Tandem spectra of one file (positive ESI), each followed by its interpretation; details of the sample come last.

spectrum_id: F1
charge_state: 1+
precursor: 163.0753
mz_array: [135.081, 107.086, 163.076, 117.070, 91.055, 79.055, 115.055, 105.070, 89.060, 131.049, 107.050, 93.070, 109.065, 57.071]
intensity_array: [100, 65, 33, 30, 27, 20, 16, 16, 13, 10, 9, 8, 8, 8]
label: ["C9H11O+ (CO lost)", "C8H11+ (C2O2 lost)", "precursor", "C9H9+ (CH2O2 lost)", "C7H7+ (C3H4O2 lost)", "C6H7+ (C4H4O2 lost)", "C9H7+ (CH4O2 lost)", "C8H9+ (C2H2O2 lost)", null, "C9H7O+ (CH4O lost)", "C7H7O+ (C3H4O lost)", "C7H9+ (C3H2O2 lost)", "C7H9O+ (C3H2O lost)", null]
Call: Composition C10H11O2+; not identified further. Confidence 1.00. Elutes at 698 s.

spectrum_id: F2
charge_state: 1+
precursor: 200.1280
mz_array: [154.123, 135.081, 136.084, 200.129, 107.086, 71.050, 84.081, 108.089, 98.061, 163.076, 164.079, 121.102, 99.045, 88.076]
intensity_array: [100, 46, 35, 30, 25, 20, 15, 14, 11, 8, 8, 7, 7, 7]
label: ["C9H16NO+ (CH2O2 lost)", "C9H11O+ (CH7NO2 lost)", null, "precursor", "C8H11+ (C2H7NO3 lost)", "C4H7O+", "C5H10N+", null, "C5H8NO+", null, null, "C9H13+ (CH5NO3 lost)", "C5H7O2+", "C4H10NO+"]
Call: Composition C10H18NO3+; not identified further. Confidence 0.99. Elutes at 698 s.

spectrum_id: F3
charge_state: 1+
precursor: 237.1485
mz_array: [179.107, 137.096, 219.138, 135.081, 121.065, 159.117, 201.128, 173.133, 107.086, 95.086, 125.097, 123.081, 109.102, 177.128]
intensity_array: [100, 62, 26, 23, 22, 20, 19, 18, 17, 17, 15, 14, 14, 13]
label: ["C11H15O2+ (C3H6O lost)", "C9H13O+", "C14H19O2+ (H2O lost)", "C9H11O+", "C8H9O+", "C12H15+ (C2H6O3 lost)", "C14H17O+ (2 H2O lost)", "C13H17+ (CH2O2 + H2O lost)", "C8H11+", "C7H11+", "C8H13O+", "C8H11O+", "C8H13+", "C12H17O+ (C2H4O2 lost)"]
Call: Composition C14H21O3+; not identified further. Confidence 1.00. Elutes at 699 s.

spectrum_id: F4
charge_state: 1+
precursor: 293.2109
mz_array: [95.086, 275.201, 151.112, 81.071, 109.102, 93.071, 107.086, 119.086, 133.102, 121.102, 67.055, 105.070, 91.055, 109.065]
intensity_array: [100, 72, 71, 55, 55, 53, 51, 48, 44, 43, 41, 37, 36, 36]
label: ["C7H11+", "C18H27O2+ (H2O lost)", "C10H15O+", "C6H9+", "C8H13+", "C7H9+", "C8H11+", "C9H11+", "C10H13+", "C9H13+", "C5H7+", "C8H9+", "C7H7+", "C7H9O+"]
Call: Level 4: C18H29O3+. Elutes at 699 s.

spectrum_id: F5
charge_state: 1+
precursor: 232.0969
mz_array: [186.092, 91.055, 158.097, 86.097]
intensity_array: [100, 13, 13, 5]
label: ["C12H12NO+ (CH2O2 lost)", "C7H7+", "C11H12N+ (C2H2O3 lost)", null]
Call: Composition C13H14NO3+; not identified further. Confidence 0.99. Elutes at 700 s.

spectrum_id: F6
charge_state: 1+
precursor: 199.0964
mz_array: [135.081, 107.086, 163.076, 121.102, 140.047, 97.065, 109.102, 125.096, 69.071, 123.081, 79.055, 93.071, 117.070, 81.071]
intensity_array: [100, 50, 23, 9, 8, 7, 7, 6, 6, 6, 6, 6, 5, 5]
label: ["C9H11O+ (CH2O2 + H2O lost)", "C8H11+ (C2H4O4 lost)", "C10H11O2+ (2 H2O lost)", "C9H13+ (CH2O4 lost)", null, "C6H9O+", "C8H13+ (C2H2O4 lost)", "C8H13O+ (C2H2O3 lost)", "C5H9+", "C8H11O+ (C2H4O3 lost)", "C6H7+", "C7H9+", "C9H9+ (CH6O4 lost)", "C6H9+"]
Call: Ion C10H15O4+, likely [M+H]+ of C10H14O4; structure open. Confidence 0.90. Elutes at 702 s.

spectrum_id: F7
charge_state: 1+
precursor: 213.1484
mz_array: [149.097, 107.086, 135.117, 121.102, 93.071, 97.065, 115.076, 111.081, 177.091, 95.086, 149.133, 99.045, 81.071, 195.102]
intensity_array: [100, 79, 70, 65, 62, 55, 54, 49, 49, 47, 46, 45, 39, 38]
label: ["C10H13O+ (C2H8O2 lost)", "C8H11+", "C10H15+ (C2H6O3 lost)", "C9H13+ (C3H8O3 lost)", "C7H9+", "C6H9O+", "C6H11O2+ (C6H10O lost)", "C7H11O+", null, "C7H11+", "C11H17+ (CH2O2 + H2O lost)", "C5H7O2+", "C6H9+", null]
Call: Ion C12H21O3+, likely [M+H]+ of C12H20O3; structure open. Confidence 0.81. Elutes at 703 s.

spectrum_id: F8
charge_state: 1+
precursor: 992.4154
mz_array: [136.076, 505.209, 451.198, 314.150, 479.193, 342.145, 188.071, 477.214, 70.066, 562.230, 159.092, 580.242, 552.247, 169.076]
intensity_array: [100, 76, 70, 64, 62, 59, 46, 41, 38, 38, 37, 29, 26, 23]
label: ["C8H10NO+", null, null, null, null, null, "C11H10NO2+", null, "C4H8N+", null, "C10H11N2+", null, null, "C11H9N2+"]
Call: Level 3: C50H57N9O13 | [M+H]+ | Legumenin or isomer | CC(C)C1NC(=O)C2NC(=O)C(Cc3ccc(O)cc3)NC(=O)C3CCCN3C(=O)C3CC(Oc4ccc(cc4)CC(NC1=O)C(=O)NC(C(C)O)C(=O)NC(C(=O)O)Cc1cn2c2ccccc12)C(=O)N3. Elutes at 703 s.

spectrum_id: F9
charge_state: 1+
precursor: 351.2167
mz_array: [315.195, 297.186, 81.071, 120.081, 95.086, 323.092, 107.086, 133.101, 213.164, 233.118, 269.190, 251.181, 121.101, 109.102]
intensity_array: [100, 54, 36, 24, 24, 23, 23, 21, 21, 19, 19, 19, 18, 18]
label: ["C20H27O3+ (2 H2O lost)", "C20H25O2+ (3 H2O lost)", "C6H9+", null, "C7H11+", null, "C8H11+", "C10H13+", "C16H21+", "C14H17O3+", "C19H25O+ (CH6O4 lost)", "C19H23+", "C9H13+", "C8H13+"]
Call: Precursor ion composition C20H31O5+; no structure assigned. Elutes at 703 s.

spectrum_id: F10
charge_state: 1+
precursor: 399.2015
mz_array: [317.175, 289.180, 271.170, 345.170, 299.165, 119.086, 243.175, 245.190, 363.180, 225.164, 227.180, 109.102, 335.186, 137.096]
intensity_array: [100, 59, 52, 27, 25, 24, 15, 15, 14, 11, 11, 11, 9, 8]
label: ["C19H25O4+ (CH6O4 lost)", "C18H25O3+", "C18H23O2+", "C20H25O5+ (3 H2O lost)", "C19H23O3+", "C9H11+", "C17H23O+", "C17H25O+", "C20H27O6+ (2 H2O lost)", "C17H21+", "C17H23+", "C8H13+", "C19H27O5+ (CH2O2 + H2O lost)", "C9H13O+"]
Call: Ion C20H31O8+, likely [M+H]+ of C20H30O8; structure open. Confidence 0.99. Elutes at 704 s.

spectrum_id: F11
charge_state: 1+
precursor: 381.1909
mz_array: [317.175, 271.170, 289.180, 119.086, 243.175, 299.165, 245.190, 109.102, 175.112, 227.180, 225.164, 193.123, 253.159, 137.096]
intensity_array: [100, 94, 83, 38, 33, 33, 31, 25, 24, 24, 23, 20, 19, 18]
label: ["C19H25O4+ (CH2O2 + H2O lost)", "C18H23O2+", "C18H25O3+ (C2H4O4 lost)", "C9H11+", "C17H23O+", "C19H23O3+ (CH6O4 lost)", "C17H25O+", "C8H13+", "C12H15O+", "C17H23+", "C17H21+", "C12H17O2+", "C18H21O+", "C9H13O+"]
Call: Ion C20H29O7+, likely [M+H]+ of C20H28O7; structure open. Confidence 0.83. Elutes at 704 s.

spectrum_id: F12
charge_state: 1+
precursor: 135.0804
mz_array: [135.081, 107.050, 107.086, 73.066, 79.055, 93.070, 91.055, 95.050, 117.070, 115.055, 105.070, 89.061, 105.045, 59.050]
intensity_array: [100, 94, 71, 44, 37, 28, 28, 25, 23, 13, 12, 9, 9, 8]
label: ["precursor", "C7H7O+ (C2H4 lost)", "C8H11+ (CO lost)", null, "C6H7+ (C3H4O lost)", "C7H9+ (C2H2O lost)", "C7H7+ (C2H4O lost)", "C6H7O+ (C3H4 lost)", "C9H9+ (H2O lost)", null, "C8H9+ (CH2O lost)", null, null, "C3H7O+ (C6H4 lost)"]
Call: Composition C9H11O+; not identified further. Confidence 1.00. Elutes at 704 s.

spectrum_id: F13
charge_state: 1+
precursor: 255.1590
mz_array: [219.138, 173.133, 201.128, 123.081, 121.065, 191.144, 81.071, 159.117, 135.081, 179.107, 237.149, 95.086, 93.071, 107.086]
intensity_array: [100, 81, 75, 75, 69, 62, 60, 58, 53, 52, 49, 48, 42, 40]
label: ["C14H19O2+ (2 H2O lost)", "C13H17+ (CH6O4 lost)", "C14H17O+ (3 H2O lost)", "C8H11O+", "C8H9O+", "C13H19O+ (CH2O2 + H2O lost)", "C6H9+", "C12H15+ (C2H8O4 lost)", "C9H11O+", "C11H15O2+ (C3H8O2 lost)", "C14H21O3+ (H2O lost)", "C7H11+", "C7H9+", "C8H11+"]
Call: Ion C14H23O4+, likely [M+H]+ of C14H22O4; structure open. Confidence 0.77. Elutes at 706 s.

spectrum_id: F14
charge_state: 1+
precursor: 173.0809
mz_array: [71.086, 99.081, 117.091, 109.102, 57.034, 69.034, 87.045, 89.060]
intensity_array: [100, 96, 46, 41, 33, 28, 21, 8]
label: ["C5H11+", "C6H11O+ (C2H2O3 lost)", "C6H13O2+ (C2O2 lost)", null, "C3H5O+", "C4H5O+", "C4H7O2+ (C4H6O2 lost)", "C4H9O2+ (C4H4O2 lost)"]
Call: Composition C8H13O4+; not identified further. Confidence 0.99. Elutes at 706 s.

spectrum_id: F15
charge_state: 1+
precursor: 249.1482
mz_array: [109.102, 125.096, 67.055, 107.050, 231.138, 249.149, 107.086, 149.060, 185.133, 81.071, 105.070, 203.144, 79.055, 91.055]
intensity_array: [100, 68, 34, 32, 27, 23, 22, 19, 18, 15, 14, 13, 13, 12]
label: ["C8H13+", "C8H13O+", "C5H7+", "C7H7O+", "C15H19O2+ (H2O lost)", "precursor", "C8H11+", "C9H9O2+", "C14H17+ (CH2O2 + H2O lost)", "C6H9+", "C8H9+", "C14H19O+ (CH2O2 lost)", "C6H7+", "C7H7+"]
Call: Composition C15H21O3+; not identified further. Confidence 1.00. Elutes at 706 s.

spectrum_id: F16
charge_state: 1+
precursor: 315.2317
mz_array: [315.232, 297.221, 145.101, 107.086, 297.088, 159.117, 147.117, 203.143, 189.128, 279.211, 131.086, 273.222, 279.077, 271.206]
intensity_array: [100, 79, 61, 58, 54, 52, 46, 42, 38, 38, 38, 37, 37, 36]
label: ["precursor", "C21H29O+ (H2O lost)", "C11H13+", "C8H11+", null, "C12H15+", "C11H15+", "C14H19O+", "C13H17O+", "C21H27+ (2 H2O lost)", "C10H11+", "C19H29O+ (C2H2O lost)", null, "C19H27O+ (C2H4O lost)"]
Call: Composition C21H31O2+; not identified further. Class: Steroids and steroid derivatives. Confidence 1.00. Elutes at 708 s.

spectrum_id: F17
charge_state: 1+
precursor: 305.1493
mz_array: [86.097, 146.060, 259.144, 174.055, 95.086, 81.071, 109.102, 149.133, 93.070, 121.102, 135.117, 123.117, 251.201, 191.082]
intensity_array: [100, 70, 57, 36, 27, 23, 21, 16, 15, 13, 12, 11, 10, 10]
label: ["C5H12N+", "C9H8NO+", "C15H19N2O2+ (CH2O2 lost)", "C10H8NO2+", "C7H11+", "C6H9+", "C8H13+", "C11H17+", "C7H9+", "C9H13+", "C10H15+", "C9H15+", null, "C10H11N2O2+"]
Call: Ion C16H21N2O4+, likely [M+H]+ of C16H20N2O4; structure open. Confidence 0.96. Elutes at 709 s.
Ranked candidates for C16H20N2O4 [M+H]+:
CCC(C)C(NC(=O)CC1C(=O)Nc2ccccc21)C(=O)O (in silico) (12%)
none of these (88%)

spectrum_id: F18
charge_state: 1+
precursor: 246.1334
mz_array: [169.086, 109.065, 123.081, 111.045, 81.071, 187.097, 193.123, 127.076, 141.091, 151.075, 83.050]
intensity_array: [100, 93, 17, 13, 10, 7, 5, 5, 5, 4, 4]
label: ["C9H13O3+ (C2H7NO2 lost)", "C7H9O+", "C8H11O+", "C6H7O2+", "C6H9+", "C9H15O4+ (C2H5NO lost)", null, "C7H11O2+", "C8H13O2+", "C9H11O2+ (C2H9NO3 lost)", "C5H7O+"]
Call: Ion C11H20NO5+, likely [M+NH4]+ of C11H16O5; structure open. Confidence 0.97. Elutes at 709 s.

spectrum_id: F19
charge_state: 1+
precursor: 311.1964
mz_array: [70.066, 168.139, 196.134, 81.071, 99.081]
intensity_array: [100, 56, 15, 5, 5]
label: ["C4H8N+", "C10H18NO+", "C11H18NO2+", "C6H9+", "C6H11O+"]
Call: Ion C16H27N2O4+, likely [M+H]+ of C16H26N2O4; structure open. Confidence 0.96. Elutes at 710 s.
Ranked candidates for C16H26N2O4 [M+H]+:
CCCCCC(=O)N1CCCC1C(=O)N1CCCC1C(=O)O (in silico) (16%)
none of these (84%)

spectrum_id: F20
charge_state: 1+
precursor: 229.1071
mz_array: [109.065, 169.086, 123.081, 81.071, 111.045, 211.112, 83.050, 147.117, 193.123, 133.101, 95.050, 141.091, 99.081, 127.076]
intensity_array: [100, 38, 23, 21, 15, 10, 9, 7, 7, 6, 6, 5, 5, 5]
label: ["C7H9O+", "C9H13O3+ (C2H4O2 lost)", "C8H11O+", "C6H9+", "C6H7O2+", null, "C5H7O+", null, null, "C10H13+ (CH4O5 lost)", "C6H7O+", "C8H13O2+ (C3H4O3 lost)", "C6H11O+", "C7H11O2+"]
Call: Ion C11H17O5+, likely [M+H]+ of C11H16O5; structure open. Confidence 0.93. Elutes at 710 s.

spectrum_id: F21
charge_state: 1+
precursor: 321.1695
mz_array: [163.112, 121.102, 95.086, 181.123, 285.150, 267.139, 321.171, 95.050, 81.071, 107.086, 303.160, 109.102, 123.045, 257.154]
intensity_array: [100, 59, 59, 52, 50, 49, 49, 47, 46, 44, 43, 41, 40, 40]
label: ["C11H15O+", "C9H13+", "C7H11+", "C11H17O2+", "C18H21O3+ (2 H2O lost)", "C18H19O2+ (3 H2O lost)", "precursor", "C6H7O+", "C6H9+", "C8H11+", "C18H23O4+ (H2O lost)", "C8H13+", "C7H7O2+", "C17H21O2+ (CH2O2 + H2O lost)"]
Call: Best formula C18H24O5 as [M+H]+; not identified further. Elutes at 711 s.

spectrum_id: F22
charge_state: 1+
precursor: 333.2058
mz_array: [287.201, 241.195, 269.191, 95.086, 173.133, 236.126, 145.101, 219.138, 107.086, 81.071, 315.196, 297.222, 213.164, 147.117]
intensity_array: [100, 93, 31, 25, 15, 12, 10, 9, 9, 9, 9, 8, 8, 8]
label: ["C19H27O2+ (CH2O2 lost)", "C18H25+ (C2H4O4 lost)", "C19H25O+ (CH2O2 + H2O lost)", "C7H11+", "C13H17+", null, "C11H13+", "C14H19O2+", "C8H11+", "C6H9+", "C20H27O3+ (H2O lost)", null, "C16H21+", "C11H15+"]
Call: Ion C20H29O4+, likely [M+H]+ of C20H28O4; structure open. Class: Prenol lipids. Confidence 0.76. Elutes at 711 s.
Ranked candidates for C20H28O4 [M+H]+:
Gibberellin A12, C=C1CC23CC1CCC2C1(C)CCCC(C)(C(=O)O)C1C3C(=O)O (12%)
none of these (88%)

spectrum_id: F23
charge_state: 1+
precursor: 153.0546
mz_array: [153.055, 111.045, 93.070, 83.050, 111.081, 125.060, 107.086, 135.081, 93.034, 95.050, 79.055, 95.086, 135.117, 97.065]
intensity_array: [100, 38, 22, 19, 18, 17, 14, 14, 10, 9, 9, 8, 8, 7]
label: ["precursor", "C6H7O2+ (C2H2O lost)", null, "C5H7O+ (C3H2O2 lost)", null, "C7H9O2+ (CO lost)", null, null, "C6H5O+ (C2H4O2 lost)", "C6H7O+ (C2H2O2 lost)", "C6H7+ (C2H2O3 lost)", null, null, "C6H9O+ (C2O2 lost)"]
Call: Composition C8H9O3+; not identified further. Confidence 1.00. Elutes at 711 s.

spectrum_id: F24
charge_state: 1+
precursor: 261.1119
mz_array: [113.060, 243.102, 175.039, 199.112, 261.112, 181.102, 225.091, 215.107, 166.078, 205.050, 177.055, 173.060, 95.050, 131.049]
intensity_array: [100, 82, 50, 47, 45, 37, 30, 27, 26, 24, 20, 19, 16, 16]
label: ["C6H9O2+", "C15H15O3+ (H2O lost)", "C10H7O3+ (C5H10O lost)", "C14H15O+ (CH2O3 lost)", "precursor", "C14H13+ (CH4O4 lost)", "C15H13O2+ (2 H2O lost)", "C14H15O2+ (CH2O2 lost)", "C13H10+•", "C11H9O4+ (C4H8 lost)", "C10H9O3+ (C5H8O lost)", "C11H9O2+ (C4H8O2 lost)", "C6H7O+", "C9H7O+"]
Call: Composition C15H17O4+; not identified further. Confidence 1.00. Elutes at 712 s.

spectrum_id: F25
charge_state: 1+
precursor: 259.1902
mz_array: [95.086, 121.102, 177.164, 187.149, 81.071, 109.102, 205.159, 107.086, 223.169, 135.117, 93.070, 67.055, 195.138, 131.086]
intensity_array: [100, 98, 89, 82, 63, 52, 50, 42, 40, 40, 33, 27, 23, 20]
label: ["C7H11+", "C9H13+", "C13H21+ (CH6O4 lost)", "C14H19+ (H8O4 lost)", "C6H9+", "C8H13+", "C14H21O+ (3 H2O lost)", "C8H11+", "C14H23O2+ (2 H2O lost)", "C10H15+", "C7H9+", "C5H7+", "C12H19O2+ (C2H8O2 lost)", "C10H11+"]
Call: Ion C14H27O4+, likely [M+H]+ of C14H26O4; structure open. Confidence 0.88. Elutes at 712 s.

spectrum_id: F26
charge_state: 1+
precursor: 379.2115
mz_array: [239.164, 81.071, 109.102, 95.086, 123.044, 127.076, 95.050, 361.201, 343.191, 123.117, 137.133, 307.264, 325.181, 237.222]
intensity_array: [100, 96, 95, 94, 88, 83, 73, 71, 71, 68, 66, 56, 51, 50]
label: ["C14H23O3+", "C6H9+", "C8H13+", "C7H11+", "C7H7O2+", "C7H11O2+", "C6H7O+", "C21H29O5+ (H2O lost)", "C21H27O4+ (2 H2O lost)", "C9H15+", "C10H17+", null, "C21H25O3+ (3 H2O lost)", null]
Call: C21H31O6+ fits the precursor and fragments; [M+H]+ of C21H30O6. Structure not assigned. Elutes at 713 s.

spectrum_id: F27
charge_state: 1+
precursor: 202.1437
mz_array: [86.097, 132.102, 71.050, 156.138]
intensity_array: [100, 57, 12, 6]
label: ["C5H12N+", "C6H14NO2+ (C4H6O lost)", "C4H7O+", "C9H18NO+ (CH2O2 lost)"]
Call: Composition C10H20NO3+; not identified further. Class: Carboxylic acids and derivatives. Confidence 1.00. Elutes at 714 s.

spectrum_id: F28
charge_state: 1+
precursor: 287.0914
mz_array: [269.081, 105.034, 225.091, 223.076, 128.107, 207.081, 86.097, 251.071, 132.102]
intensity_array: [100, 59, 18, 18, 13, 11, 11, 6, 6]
label: ["C16H13O4+ (H2O lost)", "C7H5O+", "C15H13O2+ (CH2O3 lost)", "C15H11O2+ (CH2O2 + H2O lost)", null, "C15H11O+ (CH4O4 lost)", null, "C16H11O3+ (2 H2O lost)", null]
Call: C16H15O5+ fits the precursor and fragments; [M+H]+ of C16H14O5. Structure not assigned. Elutes at 715 s.

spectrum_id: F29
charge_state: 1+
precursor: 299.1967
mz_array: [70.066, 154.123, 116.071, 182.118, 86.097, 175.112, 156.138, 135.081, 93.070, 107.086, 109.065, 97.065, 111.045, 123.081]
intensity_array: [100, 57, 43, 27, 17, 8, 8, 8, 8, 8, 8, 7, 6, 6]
label: ["C4H8N+", "C9H16NO+", "C5H10NO2+", "C10H16NO2+", "C5H12N+", "C12H15O+", "C9H18NO+", "C9H11O+", "C7H9+", "C8H11+", "C7H9O+", "C6H9O+", "C6H7O2+", "C8H11O+"]
Call: Ion C15H27N2O4+, likely [M+H]+ of C15H26N2O4; structure open. Class: Carboxylic acids and derivatives. Confidence 0.96. Elutes at 715 s.

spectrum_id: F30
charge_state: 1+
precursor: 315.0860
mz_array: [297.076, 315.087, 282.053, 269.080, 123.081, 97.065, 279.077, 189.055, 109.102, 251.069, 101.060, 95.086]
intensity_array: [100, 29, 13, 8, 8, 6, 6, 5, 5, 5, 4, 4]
label: ["C17H13O5+ (H2O lost)", "precursor", "C16H10O5+•", null, null, "C6H9O+", null, "C11H9O3+", null, null, "C5H9O2+", null]
Call: Ion C17H15O6+, likely [M+H]+ of C17H14O6; structure open. Confidence 0.87. Elutes at 716 s.

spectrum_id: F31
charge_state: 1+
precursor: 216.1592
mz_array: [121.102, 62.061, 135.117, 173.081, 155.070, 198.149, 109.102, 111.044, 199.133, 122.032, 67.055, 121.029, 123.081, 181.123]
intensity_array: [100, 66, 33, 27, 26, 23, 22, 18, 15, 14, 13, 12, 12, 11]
label: ["C9H13+ (C2H9NO3 lost)", "C2H8NO+", "C10H15+ (CH7NO3 lost)", null, null, "C11H20NO2+ (H2O lost)", "C8H13+", "C6H7O2+", "C11H19O3+ (NH3 lost)", null, "C5H7+", null, "C8H11O+ (C3H11NO2 lost)", "C11H17O2+ (H2O + NH3 lost)"]
Call: Composition C11H22NO3+; not identified further. Confidence 0.97. Elutes at 716 s.

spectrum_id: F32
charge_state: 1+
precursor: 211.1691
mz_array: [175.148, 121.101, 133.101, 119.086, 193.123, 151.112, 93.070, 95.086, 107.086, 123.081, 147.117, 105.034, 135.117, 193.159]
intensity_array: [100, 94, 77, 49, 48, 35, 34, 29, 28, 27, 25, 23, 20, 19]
label: ["C13H19+ (2 H2O lost)", "C9H13+ (C4H10O2 lost)", "C10H13+ (C3H10O2 lost)", null, null, "C10H15O+ (C3H8O lost)", "C7H9+", "C7H11+", "C8H11+", "C8H11O+ (C5H12O lost)", "C11H15+ (C2H8O2 lost)", null, "C10H15+ (C3H8O2 lost)", "C13H21O+ (H2O lost)"]
Call: Ion C13H23O2+, likely [M+H]+ of C13H22O2; structure open. Confidence 0.92. Elutes at 717 s.

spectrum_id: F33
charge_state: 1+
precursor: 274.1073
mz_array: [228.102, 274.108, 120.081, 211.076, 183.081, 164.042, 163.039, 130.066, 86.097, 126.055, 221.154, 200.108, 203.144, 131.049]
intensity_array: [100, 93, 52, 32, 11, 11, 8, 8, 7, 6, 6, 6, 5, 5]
label: ["C14H14NO2+ (CH2O2 lost)", "precursor", "C8H10N+", "C14H11O2+ (CH5NO2 lost)", "C13H11O+ (C2H5NO3 lost)", null, "C9H7O3+", "C9H8N+", null, "C6H8NO2+", null, "C13H14NO+ (C2H2O3 lost)", null, "C9H7O+"]
Call: Ion C15H16NO4+, likely [M+H]+ of C15H15NO4; structure open. Class: Carboxylic acids and derivatives. Confidence 0.95. Elutes at 717 s.

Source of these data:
Source given for the study: C57BL/6
Instrument: Q-Exactive
Study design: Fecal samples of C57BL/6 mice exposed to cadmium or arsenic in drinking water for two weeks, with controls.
Method: nanoLC Q-Exactive positive DDA
Title: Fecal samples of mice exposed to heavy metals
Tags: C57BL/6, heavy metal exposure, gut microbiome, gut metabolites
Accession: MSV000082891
